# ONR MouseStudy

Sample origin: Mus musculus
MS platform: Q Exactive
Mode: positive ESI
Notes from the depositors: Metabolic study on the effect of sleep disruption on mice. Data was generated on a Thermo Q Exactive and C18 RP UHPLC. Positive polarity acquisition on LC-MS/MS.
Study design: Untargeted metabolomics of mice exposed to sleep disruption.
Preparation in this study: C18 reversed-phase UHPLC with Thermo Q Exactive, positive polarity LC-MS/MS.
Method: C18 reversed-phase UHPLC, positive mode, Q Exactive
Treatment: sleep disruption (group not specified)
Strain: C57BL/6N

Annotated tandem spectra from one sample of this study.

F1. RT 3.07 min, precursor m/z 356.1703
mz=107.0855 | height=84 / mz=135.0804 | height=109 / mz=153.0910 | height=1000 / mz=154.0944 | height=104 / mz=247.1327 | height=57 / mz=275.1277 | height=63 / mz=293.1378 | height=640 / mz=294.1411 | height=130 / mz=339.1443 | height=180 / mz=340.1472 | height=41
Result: Likely formula C17H22O7 ([M+NH4]+, ion C17H26NO7+). Estimated probability 0.98.
Peak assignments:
  m/z 107.0855 C8H11+
  m/z 135.0804 C9H11O+
  m/z 153.0910 C9H13O2+
  m/z 247.1327 C15H19O3+
  m/z 275.1277 C16H19O4+
  m/z 293.1378 C16H21O5+
  m/z 339.1443 C17H23O7+

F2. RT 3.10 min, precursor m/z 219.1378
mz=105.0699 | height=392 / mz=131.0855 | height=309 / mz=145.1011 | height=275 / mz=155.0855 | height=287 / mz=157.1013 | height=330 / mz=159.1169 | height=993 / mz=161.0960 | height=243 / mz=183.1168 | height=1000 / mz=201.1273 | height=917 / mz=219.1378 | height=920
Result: Composition C14H19O2+; not identified further. Estimated probability 1.00.
Peak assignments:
  m/z 105.0699 C8H9+
  m/z 131.0855 C10H11+
  m/z 145.1011 C11H13+
  m/z 155.0855 C12H11+
  m/z 157.1013 C12H13+
  m/z 159.1169 C12H15+
  m/z 161.0960 C11H13O+
  m/z 183.1168 C14H15+
  m/z 201.1273 C14H17O+
  m/z 219.1378 C14H19O2+ (precursor)

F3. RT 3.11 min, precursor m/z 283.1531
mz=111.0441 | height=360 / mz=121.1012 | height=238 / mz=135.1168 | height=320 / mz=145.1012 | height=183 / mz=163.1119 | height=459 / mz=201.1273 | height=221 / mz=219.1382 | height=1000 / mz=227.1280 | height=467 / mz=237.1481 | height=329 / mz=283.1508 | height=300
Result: Composition C15H23O5+; not identified further. Estimated probability 1.00.
Peak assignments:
  m/z 111.0441 C6H7O2+
  m/z 135.1168 C10H15+
  m/z 145.1012 C11H13+
  m/z 163.1119 C11H15O+
  m/z 201.1273 C14H17O+
  m/z 219.1382 C14H19O2+
  m/z 227.1280 C12H19O4+
  m/z 237.1481 C14H21O3+
  m/z 283.1508 C15H23O5+ (precursor)

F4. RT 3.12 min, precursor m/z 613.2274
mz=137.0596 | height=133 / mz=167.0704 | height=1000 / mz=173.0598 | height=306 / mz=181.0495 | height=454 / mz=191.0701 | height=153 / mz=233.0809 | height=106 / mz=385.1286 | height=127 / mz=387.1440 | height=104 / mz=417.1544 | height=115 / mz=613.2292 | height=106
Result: Ion formula probably C32H37O12+. Class: Furanoid lignans. Estimated probability 0.82.
Peak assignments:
  m/z 137.0596 C8H9O2+
  m/z 167.0704 C9H11O3+
  m/z 173.0598 C11H9O2+
  m/z 181.0495 C9H9O4+
  m/z 191.0701 C11H11O3+
  m/z 233.0809 C13H13O4+
  m/z 385.1286 C21H21O7+
  m/z 387.1440 C21H23O7+
  m/z 417.1544 C22H25O8+
  m/z 613.2292 C32H37O12+ (precursor)

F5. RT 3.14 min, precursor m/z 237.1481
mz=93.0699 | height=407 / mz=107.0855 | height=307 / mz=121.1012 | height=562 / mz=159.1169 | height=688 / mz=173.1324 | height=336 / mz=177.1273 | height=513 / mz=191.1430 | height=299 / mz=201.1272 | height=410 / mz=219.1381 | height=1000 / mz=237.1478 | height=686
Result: Composition C14H21O3+; not identified further. Estimated probability 1.00. May be an in-source fragment of F3.
Peak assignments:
  m/z 93.0699 C7H9+
  m/z 107.0855 C8H11+
  m/z 159.1169 C12H15+
  m/z 173.1324 C13H17+
  m/z 177.1273 C12H17O+
  m/z 191.1430 C13H19O+
  m/z 201.1272 C14H17O+
  m/z 219.1381 C14H19O2+
  m/z 237.1478 C14H21O3+ (precursor)

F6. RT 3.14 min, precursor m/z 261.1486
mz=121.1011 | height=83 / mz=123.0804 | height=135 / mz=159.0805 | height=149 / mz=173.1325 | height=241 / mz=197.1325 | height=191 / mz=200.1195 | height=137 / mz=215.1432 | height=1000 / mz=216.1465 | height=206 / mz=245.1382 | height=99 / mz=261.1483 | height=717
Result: Composition C16H21O3+; not identified further. Estimated probability 1.00.
Peak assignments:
  m/z 123.0804 C8H11O+
  m/z 159.0805 C11H11O+
  m/z 173.1325 C13H17+
  m/z 197.1325 C15H17+
  m/z 215.1432 C15H19O+
  m/z 261.1483 C16H21O3+ (precursor)

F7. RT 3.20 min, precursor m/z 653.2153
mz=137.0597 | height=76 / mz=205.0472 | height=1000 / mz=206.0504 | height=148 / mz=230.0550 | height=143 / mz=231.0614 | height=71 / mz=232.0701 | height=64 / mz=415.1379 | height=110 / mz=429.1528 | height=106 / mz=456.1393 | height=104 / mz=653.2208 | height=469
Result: Likely formula C32H38O13 ([M+Na]+, ion C32H38NaO13+). Class: Furanoid lignans. Estimated probability 0.97.
Peak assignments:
  m/z 137.0597 C8H9O2+
  m/z 205.0472 C9H10NaO4+
  m/z 231.0614 C11H12NaO4+
  m/z 653.2208 C32H38NaO13+ (precursor)

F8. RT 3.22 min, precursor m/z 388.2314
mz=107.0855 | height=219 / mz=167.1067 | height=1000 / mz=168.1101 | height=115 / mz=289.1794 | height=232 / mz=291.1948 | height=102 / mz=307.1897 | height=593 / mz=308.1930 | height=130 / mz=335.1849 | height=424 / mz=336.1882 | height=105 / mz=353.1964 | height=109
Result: Likely formula C19H30O7 ([M+NH4]+, ion C19H34NO7+). Estimated probability 0.97.
Peak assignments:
  m/z 107.0855 C8H11+
  m/z 167.1067 C10H15O2+
  m/z 289.1794 C18H25O3+
  m/z 291.1948 C18H27O3+
  m/z 307.1897 C18H27O4+
  m/z 335.1849 C19H27O5+
  m/z 353.1964 C19H29O6+

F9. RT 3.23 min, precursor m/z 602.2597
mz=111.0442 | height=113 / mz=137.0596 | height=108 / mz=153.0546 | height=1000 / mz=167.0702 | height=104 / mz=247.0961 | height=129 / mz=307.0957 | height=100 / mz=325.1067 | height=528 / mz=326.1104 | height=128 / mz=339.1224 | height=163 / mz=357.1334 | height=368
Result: Likely formula C31H36O11 ([M+NH4]+, ion C31H40NO11+). Estimated probability 0.99.
Peak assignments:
  m/z 111.0442 C6H7O2+
  m/z 137.0596 C8H9O2+
  m/z 153.0546 C8H9O3+
  m/z 167.0702 C9H11O3+
  m/z 247.0961 C14H15O4+
  m/z 307.0957 C19H15O4+
  m/z 325.1067 C19H17O5+
  m/z 339.1224 C20H19O5+
  m/z 357.1334 C20H21O6+
Ranked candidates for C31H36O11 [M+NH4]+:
  buddlenol B, COc1cc(C(O)C(CO)Oc2c(OC)cc(C3Oc4c(OC)cc(C=CCO)cc4C3CO)cc2OC)ccc1O, p=19%
  COC1=CC2(C=C(OC)C1=O)C(CO)C(c1ccc(O)c(OC)c1)OC2C(CO)Oc1ccc(C=CCO)cc1OC, p=4%
  Hedyotol C, COc1cc(C(O)C(CO)Oc2c(OC)cc(C3OCC4C(c5ccc(O)c(OC)c5)OCC34)cc2OC)ccc1O, p=4%
  none of these, p=73%

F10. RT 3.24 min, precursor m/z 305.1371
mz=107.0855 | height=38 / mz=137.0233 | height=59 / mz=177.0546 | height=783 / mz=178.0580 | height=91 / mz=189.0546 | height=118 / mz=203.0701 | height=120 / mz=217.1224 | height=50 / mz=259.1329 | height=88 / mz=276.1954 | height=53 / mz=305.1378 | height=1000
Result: Likely formula C17H20O5 ([M+H]+, ion C17H21O5+). Class: Prenol lipids. Estimated probability 0.97.
Peak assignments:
  m/z 107.0855 C8H11+
  m/z 137.0233 C7H5O3+
  m/z 177.0546 C10H9O3+
  m/z 189.0546 C11H9O3+
  m/z 203.0701 C12H11O3+
  m/z 217.1224 C14H17O2+
  m/z 259.1329 C16H19O3+
  m/z 305.1378 C17H21O5+ (precursor)
Ranked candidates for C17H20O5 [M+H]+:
  CC1(C(=O)O)CCCC2(C)c3cc(O)c(O)cc3C(=O)CC12 (in silico), p=9%
  CC1(C(=O)O)CCCC2(C)c3ccc(O)c(O)c3C(=O)CC12 (in silico), p=6%
  none of these, p=85%

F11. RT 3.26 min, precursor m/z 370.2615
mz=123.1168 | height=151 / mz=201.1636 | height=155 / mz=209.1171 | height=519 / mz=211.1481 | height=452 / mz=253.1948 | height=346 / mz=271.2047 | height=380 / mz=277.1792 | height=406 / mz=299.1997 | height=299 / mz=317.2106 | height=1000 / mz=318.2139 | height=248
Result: Likely formula C20H32O5 ([M+NH4]+, ion C20H36NO5+). Estimated probability 0.99.
Peak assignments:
  m/z 123.1168 C9H15+
  m/z 201.1636 C15H21+
  m/z 209.1171 C12H17O3+
  m/z 253.1948 C19H25+
  m/z 271.2047 C19H27O+
  m/z 277.1792 C17H25O3+
  m/z 299.1997 C20H27O2+
  m/z 317.2106 C20H29O3+

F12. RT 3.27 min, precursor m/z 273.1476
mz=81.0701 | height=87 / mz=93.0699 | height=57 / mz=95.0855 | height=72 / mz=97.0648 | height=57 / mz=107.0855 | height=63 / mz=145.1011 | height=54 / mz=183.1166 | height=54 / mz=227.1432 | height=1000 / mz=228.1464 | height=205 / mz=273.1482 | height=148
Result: Composition C17H21O3+; not identified further. Estimated probability 1.00.
Peak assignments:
  m/z 81.0701 C6H9+
  m/z 93.0699 C7H9+
  m/z 95.0855 C7H11+
  m/z 97.0648 C6H9O+
  m/z 107.0855 C8H11+
  m/z 145.1011 C11H13+
  m/z 183.1166 C14H15+
  m/z 227.1432 C16H19O+
  m/z 273.1482 C17H21O3+ (precursor)

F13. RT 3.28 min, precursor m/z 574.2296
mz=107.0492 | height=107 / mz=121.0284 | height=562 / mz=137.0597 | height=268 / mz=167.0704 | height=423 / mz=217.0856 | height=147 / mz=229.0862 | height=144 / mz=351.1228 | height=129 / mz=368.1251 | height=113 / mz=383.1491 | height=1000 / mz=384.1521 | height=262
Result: Likely formula C29H32O11 ([M+NH4]+, ion C29H36NO11+). Estimated probability 0.98.
Peak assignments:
  m/z 107.0492 C7H7O+
  m/z 121.0284 C7H5O2+
  m/z 137.0597 C8H9O2+
  m/z 167.0704 C9H11O3+
  m/z 217.0856 C13H13O3+
  m/z 229.0862 C14H13O3+
  m/z 351.1228 C21H19O5+
  m/z 383.1491 C22H23O6+
Ranked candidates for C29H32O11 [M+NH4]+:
  SP(8-8)S, COc1cc(C(O)C2COC(c3cc(OC)c(O)c(OC)c3)C2COC(=O)c2ccc(O)cc2)cc(OC)c1O, p=25%
  none of these, p=75%

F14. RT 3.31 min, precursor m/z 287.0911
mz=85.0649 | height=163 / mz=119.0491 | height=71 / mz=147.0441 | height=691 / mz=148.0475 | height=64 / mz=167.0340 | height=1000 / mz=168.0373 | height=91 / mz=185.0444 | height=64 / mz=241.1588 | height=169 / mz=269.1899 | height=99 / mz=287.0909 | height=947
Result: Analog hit: 5-hydroxy-7-methoxy-2-phenyl-2,3-dihydrochromen-4-one | COc1cc(O)c2c(c1)OC(c1ccccc1)CC2=O | [M+H]+ | delta +15.9949 | +O. Ion C16H15O5+, neutral C16H14O5. Likely change: an extra oxygen (hydroxylated or oxidized form). The link is tentative.
Peak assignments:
  m/z 85.0649 C5H9O+
  m/z 119.0491 C8H7O+
  m/z 147.0441 C9H7O2+
  m/z 167.0340 C8H7O4+
  m/z 185.0444 C8H9O5+
  m/z 287.0909 C16H15O5+ (precursor)

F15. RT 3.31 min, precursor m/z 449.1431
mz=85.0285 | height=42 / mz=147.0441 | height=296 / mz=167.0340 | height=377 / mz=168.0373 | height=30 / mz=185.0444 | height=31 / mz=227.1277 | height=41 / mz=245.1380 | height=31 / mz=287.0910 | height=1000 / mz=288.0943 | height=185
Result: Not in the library, but it fragments like naringenin-7-O-glucoside (O=C1CC(c2ccc(O)cc2)Oc2cc(OC3OC(CO)C(O)C(O)C3O)cc(O)c21) offset by +14.0157 = +CH2. That gives C22H24O10 ([M+H]+). Suggests one more CH2 (methylated form or homolog). Treat the relationship as a lead only.
Peak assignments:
  m/z 85.0285 C4H5O2+
  m/z 147.0441 C9H7O2+
  m/z 167.0340 C8H7O4+
  m/z 185.0444 C8H9O5+
  m/z 287.0910 C16H15O5+

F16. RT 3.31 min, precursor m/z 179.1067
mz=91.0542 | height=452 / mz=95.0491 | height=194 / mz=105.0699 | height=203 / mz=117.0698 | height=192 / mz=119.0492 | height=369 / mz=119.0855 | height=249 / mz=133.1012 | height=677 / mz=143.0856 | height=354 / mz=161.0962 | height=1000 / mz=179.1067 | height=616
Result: Composition C11H15O2+; not identified further. Possibly formed in the source. Estimated probability 1.00.
Peak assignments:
  m/z 91.0542 C7H7+
  m/z 95.0491 C6H7O+
  m/z 105.0699 C8H9+
  m/z 117.0698 C9H9+
  m/z 119.0492 C8H7O+
  m/z 119.0855 C9H11+
  m/z 143.0856 C11H11+
  m/z 161.0962 C11H13O+
  m/z 179.1067 C11H15O2+ (precursor)

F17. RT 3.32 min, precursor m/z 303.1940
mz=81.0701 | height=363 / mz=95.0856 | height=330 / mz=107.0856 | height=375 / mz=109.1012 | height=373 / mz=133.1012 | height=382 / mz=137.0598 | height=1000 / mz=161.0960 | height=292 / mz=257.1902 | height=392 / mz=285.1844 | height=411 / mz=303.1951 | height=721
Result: Composition C19H27O3+; not identified further. Estimated probability 0.99.
Peak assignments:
  m/z 81.0701 C6H9+
  m/z 95.0856 C7H11+
  m/z 107.0856 C8H11+
  m/z 109.1012 C8H13+
  m/z 137.0598 C8H9O2+
  m/z 161.0960 C11H13O+
  m/z 257.1902 C18H25O+
  m/z 285.1844 C19H25O2+
  m/z 303.1951 C19H27O3+ (precursor)

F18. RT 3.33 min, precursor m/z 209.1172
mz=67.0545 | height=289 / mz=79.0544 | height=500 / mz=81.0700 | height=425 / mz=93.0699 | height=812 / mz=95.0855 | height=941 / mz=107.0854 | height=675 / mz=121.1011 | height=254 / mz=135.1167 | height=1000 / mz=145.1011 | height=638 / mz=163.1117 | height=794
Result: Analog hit: Dihydroactinidiolide | CC1(C)CCCC2(C)OC(=O)C=C12 | [M+H]+ | delta +27.9949 | +CO. So [M+H]+ of C12H16O3. The link is tentative.
Peak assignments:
  m/z 67.0545 C5H7+
  m/z 79.0544 C6H7+
  m/z 81.0700 C6H9+
  m/z 93.0699 C7H9+
  m/z 95.0855 C7H11+
  m/z 107.0854 C8H11+
  m/z 135.1167 C10H15+
  m/z 145.1011 C11H13+
  m/z 163.1117 C11H15O+

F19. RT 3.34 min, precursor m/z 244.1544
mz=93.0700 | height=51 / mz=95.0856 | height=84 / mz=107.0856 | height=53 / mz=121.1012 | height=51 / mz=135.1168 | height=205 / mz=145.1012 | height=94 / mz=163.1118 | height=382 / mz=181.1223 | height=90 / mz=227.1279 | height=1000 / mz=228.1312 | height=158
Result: Likely formula C12H18O4 ([M+NH4]+, ion C12H22NO4+). Estimated probability 0.99.
Peak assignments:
  m/z 93.0700 C7H9+
  m/z 95.0856 C7H11+
  m/z 107.0856 C8H11+
  m/z 135.1168 C10H15+
  m/z 145.1012 C11H13+
  m/z 163.1118 C11H15O+
  m/z 181.1223 C11H17O2+
  m/z 227.1279 C12H19O4+

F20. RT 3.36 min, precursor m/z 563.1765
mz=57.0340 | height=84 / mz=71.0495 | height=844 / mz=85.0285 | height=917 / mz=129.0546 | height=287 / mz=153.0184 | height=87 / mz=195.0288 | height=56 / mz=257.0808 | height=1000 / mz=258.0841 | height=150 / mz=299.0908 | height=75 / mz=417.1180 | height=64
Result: Likely formula C27H30O13 ([M+H]+, ion C27H31O13+). Class: Flavonoids. Estimated probability 0.99.
Peak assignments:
  m/z 57.0340 C3H5O+
  m/z 71.0495 C4H7O+
  m/z 85.0285 C4H5O2+
  m/z 129.0546 C6H9O3+
  m/z 153.0184 C7H5O4+
  m/z 195.0288 C9H7O5+
  m/z 257.0808 C15H13O4+
  m/z 299.0908 C17H15O5+
  m/z 417.1180 C21H21O9+

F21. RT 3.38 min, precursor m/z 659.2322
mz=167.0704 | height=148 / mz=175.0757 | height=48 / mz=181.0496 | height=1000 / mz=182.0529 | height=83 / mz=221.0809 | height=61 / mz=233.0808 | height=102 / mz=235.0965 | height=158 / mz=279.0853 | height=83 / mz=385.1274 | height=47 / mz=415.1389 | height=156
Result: Likely formula C33H38O14 ([M+H]+, ion C33H39O14+). Class: Furanoid lignans. Estimated probability 0.98.
Peak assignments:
  m/z 167.0704 C9H11O3+
  m/z 175.0757 C11H11O2+
  m/z 181.0496 C9H9O4+
  m/z 221.0809 C12H13O4+
  m/z 233.0808 C13H13O4+
  m/z 235.0965 C13H15O4+
  m/z 279.0853 C14H15O6+
  m/z 385.1274 C21H21O7+
  m/z 415.1389 C22H23O8+

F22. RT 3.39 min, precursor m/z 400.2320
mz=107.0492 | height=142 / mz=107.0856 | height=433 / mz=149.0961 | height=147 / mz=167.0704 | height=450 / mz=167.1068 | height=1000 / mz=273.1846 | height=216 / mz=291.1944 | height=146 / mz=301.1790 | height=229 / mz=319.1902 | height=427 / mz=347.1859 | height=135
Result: Likely formula C20H30O7 ([M+NH4]+, ion C20H34NO7+). Estimated probability 0.96.
Peak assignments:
  m/z 107.0492 C7H7O+
  m/z 107.0856 C8H11+
  m/z 149.0961 C10H13O+
  m/z 167.0704 C9H11O3+
  m/z 167.1068 C10H15O2+
  m/z 273.1846 C18H25O2+
  m/z 291.1944 C18H27O3+
  m/z 301.1790 C19H25O3+
  m/z 319.1902 C19H27O4+
  m/z 347.1859 C20H27O5+

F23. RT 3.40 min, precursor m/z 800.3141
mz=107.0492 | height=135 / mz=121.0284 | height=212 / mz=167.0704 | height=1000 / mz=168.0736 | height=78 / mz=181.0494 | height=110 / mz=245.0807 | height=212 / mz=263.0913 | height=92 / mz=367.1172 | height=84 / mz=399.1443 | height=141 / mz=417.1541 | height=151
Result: Likely formula C40H46O16 ([M+NH4]+, ion C40H50NO16+). Estimated probability 0.93.
Peak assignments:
  m/z 107.0492 C7H7O+
  m/z 121.0284 C7H5O2+
  m/z 167.0704 C9H11O3+
  m/z 181.0494 C9H9O4+
  m/z 245.0807 C14H13O4+
  m/z 263.0913 C14H15O5+
  m/z 367.1172 C21H19O6+
  m/z 399.1443 C22H23O7+
  m/z 417.1541 C22H25O8+
Ranked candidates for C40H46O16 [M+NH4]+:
  G b S r S acetate, COc1cc(C(OC(C)=O)C(COC(C)=O)Oc2c(OC)cc(C3OCC4C(c5cc(OC)c(OC(C)=O)c(OC)c5)OCC34)cc2OC)ccc1OC(C)=O, p=16%
  COc1cc(C2OCC3C(c4cc(OC)c(OC(COC(C)=O)C(OC(C)=O)c5cc(OC)c(OC(C)=O)c(OC)c5)c(OC)c4)OCC23)ccc1OC(C)=O (in silico), p=3%
  none of these, p=81%

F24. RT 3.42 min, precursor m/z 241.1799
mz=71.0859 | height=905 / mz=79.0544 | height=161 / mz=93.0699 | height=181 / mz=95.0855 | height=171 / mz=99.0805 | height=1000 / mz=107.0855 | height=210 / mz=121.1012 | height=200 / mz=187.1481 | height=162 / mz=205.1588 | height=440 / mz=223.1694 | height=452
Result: Composition C14H25O3+; not identified further. Estimated probability 0.99.
Peak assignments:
  m/z 71.0859 C5H11+
  m/z 79.0544 C6H7+
  m/z 93.0699 C7H9+
  m/z 95.0855 C7H11+
  m/z 99.0805 C6H11O+
  m/z 107.0855 C8H11+
  m/z 187.1481 C14H19+
  m/z 205.1588 C14H21O+
  m/z 223.1694 C14H23O2+

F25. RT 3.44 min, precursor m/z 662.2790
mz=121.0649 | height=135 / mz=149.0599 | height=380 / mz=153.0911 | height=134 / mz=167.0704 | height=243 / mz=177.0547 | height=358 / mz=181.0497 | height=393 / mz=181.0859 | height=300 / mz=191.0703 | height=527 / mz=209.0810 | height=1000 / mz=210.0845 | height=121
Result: Likely formula C33H40O13 ([M+NH4]+, ion C33H44NO13+). Estimated probability 0.99.
Peak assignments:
  m/z 121.0649 C8H9O+
  m/z 149.0599 C9H9O2+
  m/z 153.0911 C9H13O2+
  m/z 167.0704 C9H11O3+
  m/z 177.0547 C10H9O3+
  m/z 181.0497 C9H9O4+
  m/z 181.0859 C10H13O3+
  m/z 191.0703 C11H11O3+
  m/z 209.0810 C11H13O4+

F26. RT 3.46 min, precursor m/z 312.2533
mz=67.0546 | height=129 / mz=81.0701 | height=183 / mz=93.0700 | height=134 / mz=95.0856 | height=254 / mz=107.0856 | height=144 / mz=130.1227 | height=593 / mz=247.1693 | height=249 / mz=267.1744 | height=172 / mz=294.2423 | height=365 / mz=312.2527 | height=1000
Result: Ion formula probably C18H34NO3+. Estimated probability 0.84.
Peak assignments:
  m/z 67.0546 C5H7+
  m/z 81.0701 C6H9+
  m/z 93.0700 C7H9+
  m/z 95.0856 C7H11+
  m/z 107.0856 C8H11+
  m/z 130.1227 C7H16NO+
  m/z 294.2423 C18H32NO2+
  m/z 312.2527 C18H34NO3+ (precursor)

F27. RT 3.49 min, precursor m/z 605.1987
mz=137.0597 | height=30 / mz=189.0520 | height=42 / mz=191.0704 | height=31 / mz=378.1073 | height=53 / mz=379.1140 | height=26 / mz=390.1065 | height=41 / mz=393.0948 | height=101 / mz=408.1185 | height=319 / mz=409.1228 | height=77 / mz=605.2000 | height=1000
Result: Likely formula C31H34O11 ([M+Na]+, ion C31H34NaO11+). Class: 2-arylbenzofuran flavonoids. Estimated probability 0.96.
Peak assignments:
  m/z 137.0597 C8H9O2+
  m/z 189.0520 C9H10NaO3+
  m/z 191.0704 C11H11O3+
  m/z 379.1140 C20H20NaO6+
  m/z 605.2000 C31H34NaO11+ (precursor)
Ranked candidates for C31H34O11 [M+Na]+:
  buddlenol A, COc1cc(C(O)C(CO)Oc2c(OC)cc(C3Oc4c(OC)cc(C=CC=O)cc4C3CO)cc2OC)ccc1O, p=48%
  none of these, p=52%

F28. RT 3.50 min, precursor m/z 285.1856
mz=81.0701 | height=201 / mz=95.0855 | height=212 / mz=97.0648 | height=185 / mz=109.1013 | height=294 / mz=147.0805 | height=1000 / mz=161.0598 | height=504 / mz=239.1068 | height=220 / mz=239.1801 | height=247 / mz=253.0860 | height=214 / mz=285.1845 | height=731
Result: Composition C19H25O2+; not identified further. Estimated probability 1.00.
Peak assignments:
  m/z 81.0701 C6H9+
  m/z 95.0855 C7H11+
  m/z 97.0648 C6H9O+
  m/z 109.1013 C8H13+
  m/z 147.0805 C10H11O+
  m/z 161.0598 C10H9O2+
  m/z 239.1801 C18H23+
  m/z 285.1845 C19H25O2+ (precursor)

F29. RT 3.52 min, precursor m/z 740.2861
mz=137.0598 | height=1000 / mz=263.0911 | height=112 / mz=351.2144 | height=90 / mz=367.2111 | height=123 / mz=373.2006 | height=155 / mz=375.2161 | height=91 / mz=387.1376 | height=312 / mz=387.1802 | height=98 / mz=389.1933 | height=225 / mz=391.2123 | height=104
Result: Likely formula C38H42O14 ([M+NH4]+, ion C38H46NO14+). Estimated probability 0.90.
Peak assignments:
  m/z 137.0598 C8H9O2+
  m/z 263.0911 C14H15O5+
  m/z 351.2144 C20H31O5+
  m/z 367.2111 C20H31O6+
  m/z 373.2006 C22H29O5+
  m/z 375.2161 C22H31O5+
  m/z 387.1376 C28H19O2+
  m/z 387.1802 C22H27O6+
  m/z 389.1933 C22H29O6+
  m/z 391.2123 C22H31O6+

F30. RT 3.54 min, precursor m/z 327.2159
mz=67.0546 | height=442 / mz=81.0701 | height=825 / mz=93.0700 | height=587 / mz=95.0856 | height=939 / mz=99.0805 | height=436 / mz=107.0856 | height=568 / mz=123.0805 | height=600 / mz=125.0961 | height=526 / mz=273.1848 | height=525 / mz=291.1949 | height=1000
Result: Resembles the [M+H-H2O]+ spectrum of FA 18:3;O2 (m/z 293.2111); the precursor differs by +H2O2. That gives C18H31O5+. The scaffold is a hypothesis.
Peak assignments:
  m/z 67.0546 C5H7+
  m/z 81.0701 C6H9+
  m/z 93.0700 C7H9+
  m/z 95.0856 C7H11+
  m/z 107.0856 C8H11+
  m/z 123.0805 C8H11O+
  m/z 125.0961 C8H13O+

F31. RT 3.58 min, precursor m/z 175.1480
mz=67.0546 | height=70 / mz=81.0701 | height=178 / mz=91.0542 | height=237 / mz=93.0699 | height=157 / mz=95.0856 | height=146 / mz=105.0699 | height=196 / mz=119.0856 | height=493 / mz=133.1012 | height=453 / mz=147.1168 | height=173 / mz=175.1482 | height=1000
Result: Composition C13H19+; not identified further. Estimated probability 1.00.
Peak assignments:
  m/z 67.0546 C5H7+
  m/z 81.0701 C6H9+
  m/z 91.0542 C7H7+
  m/z 93.0699 C7H9+
  m/z 95.0856 C7H11+
  m/z 105.0699 C8H9+
  m/z 119.0856 C9H11+
  m/z 147.1168 C11H15+
  m/z 175.1482 C13H19+ (precursor)

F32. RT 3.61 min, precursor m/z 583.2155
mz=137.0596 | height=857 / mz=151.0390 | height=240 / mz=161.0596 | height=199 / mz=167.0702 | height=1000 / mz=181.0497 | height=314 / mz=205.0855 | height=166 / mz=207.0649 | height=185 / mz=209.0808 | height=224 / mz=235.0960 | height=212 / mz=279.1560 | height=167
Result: Composition C31H35O11+; not identified further. Estimated probability 0.98.
Peak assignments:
  m/z 137.0596 C8H9O2+
  m/z 151.0390 C8H7O3+
  m/z 161.0596 C10H9O2+
  m/z 167.0702 C9H11O3+
  m/z 181.0497 C9H9O4+
  m/z 205.0855 C12H13O3+
  m/z 207.0649 C11H11O4+
  m/z 209.0808 C11H13O4+
  m/z 235.0960 C13H15O4+

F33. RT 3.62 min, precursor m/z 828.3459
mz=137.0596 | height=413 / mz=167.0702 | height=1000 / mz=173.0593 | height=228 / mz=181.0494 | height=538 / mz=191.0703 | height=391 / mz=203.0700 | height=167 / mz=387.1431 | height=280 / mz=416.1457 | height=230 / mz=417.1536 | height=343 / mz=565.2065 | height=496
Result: Composition C42H54NO16+; not identified further. Estimated probability 0.98.
Peak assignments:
  m/z 137.0596 C8H9O2+
  m/z 167.0702 C9H11O3+
  m/z 173.0593 C11H9O2+
  m/z 181.0494 C9H9O4+
  m/z 191.0703 C11H11O3+
  m/z 203.0700 C12H11O3+
  m/z 387.1431 C21H23O7+
  m/z 416.1457 C32H18N+
  m/z 417.1536 C22H25O8+
  m/z 565.2065 C31H33O10+

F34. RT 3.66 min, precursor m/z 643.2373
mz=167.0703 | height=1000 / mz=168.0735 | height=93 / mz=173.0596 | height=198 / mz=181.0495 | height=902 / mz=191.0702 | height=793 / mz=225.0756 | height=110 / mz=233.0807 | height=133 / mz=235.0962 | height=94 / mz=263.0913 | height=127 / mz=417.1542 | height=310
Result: Likely formula C33H38O13 ([M+H]+, ion C33H39O13+). Class: Furanoid lignans. Estimated probability 0.89.
Peak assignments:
  m/z 167.0703 C9H11O3+
  m/z 173.0596 C11H9O2+
  m/z 181.0495 C9H9O4+
  m/z 191.0702 C11H11O3+
  m/z 225.0756 C11H13O5+
  m/z 233.0807 C13H13O4+
  m/z 235.0962 C13H15O4+
  m/z 263.0913 C14H15O5+
  m/z 417.1542 C22H25O8+

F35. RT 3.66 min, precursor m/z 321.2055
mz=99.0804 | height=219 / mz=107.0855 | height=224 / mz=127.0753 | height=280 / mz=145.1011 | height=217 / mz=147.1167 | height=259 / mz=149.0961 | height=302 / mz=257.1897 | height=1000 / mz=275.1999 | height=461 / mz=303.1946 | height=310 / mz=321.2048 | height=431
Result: Composition C19H29O4+; not identified further. Estimated probability 0.99.
Peak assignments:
  m/z 99.0804 C6H11O+
  m/z 107.0855 C8H11+
  m/z 127.0753 C7H11O2+
  m/z 145.1011 C11H13+
  m/z 147.1167 C11H15+
  m/z 149.0961 C10H13O+
  m/z 257.1897 C18H25O+
  m/z 275.1999 C18H27O2+
  m/z 303.1946 C19H27O3+
  m/z 321.2048 C19H29O4+ (precursor)

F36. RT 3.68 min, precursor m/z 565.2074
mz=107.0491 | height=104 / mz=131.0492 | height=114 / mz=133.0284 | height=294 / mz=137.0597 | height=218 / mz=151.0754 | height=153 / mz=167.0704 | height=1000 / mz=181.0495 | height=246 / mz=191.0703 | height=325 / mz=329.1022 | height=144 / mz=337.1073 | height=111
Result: Composition C31H33O10+; not identified further. Estimated probability 0.93.
Peak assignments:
  m/z 107.0491 C7H7O+
  m/z 131.0492 C9H7O+
  m/z 133.0284 C8H5O2+
  m/z 137.0597 C8H9O2+
  m/z 151.0754 C9H11O2+
  m/z 167.0704 C9H11O3+
  m/z 181.0495 C9H9O4+
  m/z 191.0703 C11H11O3+
  m/z 329.1022 C18H17O6+
  m/z 337.1073 C20H17O5+

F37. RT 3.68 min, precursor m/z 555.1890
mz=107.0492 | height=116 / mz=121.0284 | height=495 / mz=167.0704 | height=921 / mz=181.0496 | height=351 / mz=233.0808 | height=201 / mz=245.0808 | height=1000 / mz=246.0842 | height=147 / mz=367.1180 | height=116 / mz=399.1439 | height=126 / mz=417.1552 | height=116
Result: Likely formula C29H30O11 ([M+H]+, ion C29H31O11+). Estimated probability 0.98.
Peak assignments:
  m/z 107.0492 C7H7O+
  m/z 121.0284 C7H5O2+
  m/z 167.0704 C9H11O3+
  m/z 181.0496 C9H9O4+
  m/z 233.0808 C13H13O4+
  m/z 245.0808 C14H13O4+
  m/z 367.1180 C21H19O6+
  m/z 399.1439 C22H23O7+
  m/z 417.1552 C22H25O8+

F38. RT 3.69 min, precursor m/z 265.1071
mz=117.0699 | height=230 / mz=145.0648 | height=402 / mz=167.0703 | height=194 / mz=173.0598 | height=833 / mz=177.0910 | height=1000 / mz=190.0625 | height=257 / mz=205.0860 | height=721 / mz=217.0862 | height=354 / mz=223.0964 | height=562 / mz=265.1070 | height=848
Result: Composition C14H17O5+; not identified further. Estimated probability 1.00.
Peak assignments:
  m/z 117.0699 C9H9+
  m/z 145.0648 C10H9O+
  m/z 167.0703 C9H11O3+
  m/z 173.0598 C11H9O2+
  m/z 177.0910 C11H13O2+
  m/z 205.0860 C12H13O3+
  m/z 217.0862 C13H13O3+
  m/z 223.0964 C12H15O4+
  m/z 265.1070 C14H17O5+ (precursor)
